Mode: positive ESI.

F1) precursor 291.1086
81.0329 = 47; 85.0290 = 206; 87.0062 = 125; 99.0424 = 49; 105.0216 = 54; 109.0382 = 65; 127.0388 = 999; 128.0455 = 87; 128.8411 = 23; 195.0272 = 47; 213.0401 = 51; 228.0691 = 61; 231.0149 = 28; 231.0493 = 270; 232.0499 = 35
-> Composition C12H19O8+; not identified further. Class: Organooxygen compounds. Estimated probability 1.00. tR 1.4 min.
Annotated peaks: 81.0329 C5H5O+; 85.0290 C4H5O2+; 87.0062 C3H3O3+; 99.0424 C5H7O2+ loss of C7H12O6; 127.0388 C6H7O3+ loss of C6H12O5; 195.0272 C9H7O5+ loss of C3H12O3; 213.0401 C9H9O6+ loss of C3H10O2; 231.0493 C9H11O7+ loss of C3H8O
Ranked candidates for C12H20O9 [M+H-H2O]+: CC(C)OC1OC(COC(=O)CC(=O)O)C(O)C(O)C1O (in silico): 18%; something else: 82%

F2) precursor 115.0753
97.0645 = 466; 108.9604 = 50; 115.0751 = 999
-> C6H11O2+; most likely C6H10O2 as [M+H]+. No structure assigned. Estimated probability 0.91. tR 1.5 min.
Annotated peaks: 97.0645 C6H9O+ loss of H2O; 115.0751 C6H11O2+ precursor
Ranked candidates for C6H10O2 [M+H]+: Gamma-Caprolactone, CCC1CCC(=O)O1: 10%; 2,3,4,5-tetrahydrooxepin-2-ol, OC1CCCC=CO1: 4%; something else: 86%

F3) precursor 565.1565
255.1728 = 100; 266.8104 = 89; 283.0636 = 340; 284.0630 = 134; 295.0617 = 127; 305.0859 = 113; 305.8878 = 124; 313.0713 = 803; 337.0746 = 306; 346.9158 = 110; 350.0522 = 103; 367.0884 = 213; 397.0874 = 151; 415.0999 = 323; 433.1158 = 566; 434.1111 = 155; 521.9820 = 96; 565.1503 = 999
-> Composition C26H29O14+; not identified further. Estimated probability 0.99. tR 2.3 min.
Annotated peaks: 255.1728 C18H23O+; 283.0636 C9H15O10+; 295.0617 C17H11O5+; 305.0859 C12H17O9+; 313.0713 C17H13O6+; 337.0746 C12H17O11+; 367.0884 C13H19O12+ loss of C13H10O2; 397.0874 C21H17O8+ loss of C5H12O6; 415.0999 C21H19O9+ loss of C5H10O5; 565.1503 C26H29O14+ precursor

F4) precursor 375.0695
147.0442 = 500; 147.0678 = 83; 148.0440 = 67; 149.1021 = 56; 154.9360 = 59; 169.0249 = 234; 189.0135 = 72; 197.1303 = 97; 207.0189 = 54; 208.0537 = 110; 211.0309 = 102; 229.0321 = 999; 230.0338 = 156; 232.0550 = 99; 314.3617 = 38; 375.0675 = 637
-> C16H16NaO9+; most likely C16H16O9 as [M+Na]+. No structure assigned. Estimated probability 0.95. tR 2.9 min.
Annotated peaks: 147.0442 C9H7O2+; 169.0249 C9H6NaO2+; 375.0675 C16H16NaO9+ precursor
Ranked candidates for C16H16O9 [M+Na]+: COC(=O)C(CC(=O)O)C(OC(=O)C=Cc1ccc(O)cc1)C(=O)O (in silico): 10%; COC(=O)CC(C(=O)O)C(OC(=O)C=Cc1ccc(O)cc1)C(=O)O: 9%; something else: 81%

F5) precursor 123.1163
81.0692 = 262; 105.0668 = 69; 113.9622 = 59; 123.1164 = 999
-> Composition C9H15+; not identified further. Estimated probability 0.93. tR 5.3 min.
Annotated peaks: 81.0692 C6H9+ loss of C3H6; 123.1164 C9H15+ precursor

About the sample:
Organism: Citrus medica
Acquired on: maXis 4G
Study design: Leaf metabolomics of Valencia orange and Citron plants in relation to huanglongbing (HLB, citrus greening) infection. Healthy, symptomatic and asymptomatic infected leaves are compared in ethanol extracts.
Strain: Citron
Extract: ethanol
Material: leaf
Dataset: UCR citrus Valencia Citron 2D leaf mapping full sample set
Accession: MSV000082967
